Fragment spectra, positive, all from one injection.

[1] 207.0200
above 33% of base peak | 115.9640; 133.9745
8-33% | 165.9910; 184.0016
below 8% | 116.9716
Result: No annotation. Observed at 5.3 min.

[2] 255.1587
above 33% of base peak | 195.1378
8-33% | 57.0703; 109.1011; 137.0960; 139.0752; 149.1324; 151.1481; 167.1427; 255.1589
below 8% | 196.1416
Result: Likely formula C14H22O4 ([M+H]+, ion C14H23O4+). Observed at 2.3 min.
Peak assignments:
  255.1589 = C14H23O4+ (precursor)
  195.1378 = C12H19O2+ (loss of C2H4O2)
  167.1427 = C11H19O+ (loss of C3H4O3)
  151.1481 = C11H19+
  149.1324 = C11H17+
  139.0752 = C8H11O2+
  137.0960 = C9H13O+
  109.1011 = C8H13+
  57.0703 = C4H9+

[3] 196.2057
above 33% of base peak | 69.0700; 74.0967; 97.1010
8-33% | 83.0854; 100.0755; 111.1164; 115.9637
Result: The ion is C13H26N+. Observed at 2.7 min.
Peak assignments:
  111.1164 = C8H15+ (loss of C5H11N)
  97.1010 = C7H13+ (loss of C6H13N)
  83.0854 = C6H11+
  74.0967 = C4H12N+
  69.0700 = C5H9+
Structure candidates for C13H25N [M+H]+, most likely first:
  1,2-dimethyl-N-(3-methylbut-2-enyl)cyclohexan-1-amine, CC(C)=CCNC1(C)CCCCC1C: 11%
  Pumiliotoxin C, CCCC1CCC2C(C)CCCC2N1: 5%
  not listed: 84%

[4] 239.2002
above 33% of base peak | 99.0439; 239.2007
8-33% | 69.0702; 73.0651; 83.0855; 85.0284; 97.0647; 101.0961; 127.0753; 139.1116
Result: The ion is C15H27O2+. Observed at 2.6 min.
Peak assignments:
  239.2007 = C15H27O2+ (precursor)
  139.1116 = C9H15O+
  127.0753 = C7H11O2+
  101.0961 = C6H13O+
  99.0439 = C5H7O2+
  97.0647 = C6H9O+
  85.0284 = C4H5O2+
  83.0855 = C6H11+
  73.0651 = C4H9O+
  69.0702 = C5H9+

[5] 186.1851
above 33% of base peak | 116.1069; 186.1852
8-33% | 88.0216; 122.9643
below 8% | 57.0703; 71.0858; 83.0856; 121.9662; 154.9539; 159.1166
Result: Likely formula C11H23NO ([M+H]+, ion C11H24NO+). Observed at 2.5 min.
Peak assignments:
  186.1852 = C11H24NO+ (precursor)
  116.1069 = C6H14NO+ (loss of C5H10)
  83.0856 = C6H11+
  71.0858 = C5H11+
  57.0703 = C4H9+
Structure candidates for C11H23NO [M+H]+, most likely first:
  CCC(C)CNC(=O)C(C)C(C)C (in silico): 12%
  N-[(2S)-2-methylbutyl]hexanamide, CCCCCC(=O)NCC(C)CC: 8%
  3-methyl-N-(2-methylbutyl)pentanamide, CCC(C)CNC(=O)CC(C)CC: 8%
  N-pentylhexanamide, CCCCCNC(=O)CCCCC: 7%
  not listed: 65%

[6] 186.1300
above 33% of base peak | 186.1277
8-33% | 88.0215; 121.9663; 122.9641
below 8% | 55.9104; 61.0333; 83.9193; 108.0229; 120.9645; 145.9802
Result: No annotation. Observed at 2.6 min.

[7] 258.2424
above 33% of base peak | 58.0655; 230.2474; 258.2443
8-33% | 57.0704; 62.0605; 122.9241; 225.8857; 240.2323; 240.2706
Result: Likely formula C15H31NO2 ([M+H]+, ion C15H32NO2+). Observed at 2.6 min.
Peak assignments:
  258.2443 = C15H32NO2+ (precursor)
  240.2323 = C15H30NO+ (loss of H2O)
  230.2474 = C14H32NO+ (loss of CO)
  62.0605 = C2H8NO+
  58.0655 = C3H8N+
  57.0704 = C4H9+
Structure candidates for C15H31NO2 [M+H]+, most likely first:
  CCCCCCCCCCCCN(C=O)CCO (in silico): 20%
  not listed: 80%

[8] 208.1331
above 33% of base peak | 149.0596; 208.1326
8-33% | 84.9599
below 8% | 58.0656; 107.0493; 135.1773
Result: The ion is C12H18NO2+. Observed at 1.8 min.
Peak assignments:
  208.1326 = C12H18NO2+ (precursor)
  149.0596 = C9H9O2+ (loss of C3H9N)
  107.0493 = C7H7O+
  58.0656 = C3H8N+

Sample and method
Acquired on: Q Exactive
Method: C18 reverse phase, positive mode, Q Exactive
Run type: blank
Title: ONR Primary - Rat - plasma
Repository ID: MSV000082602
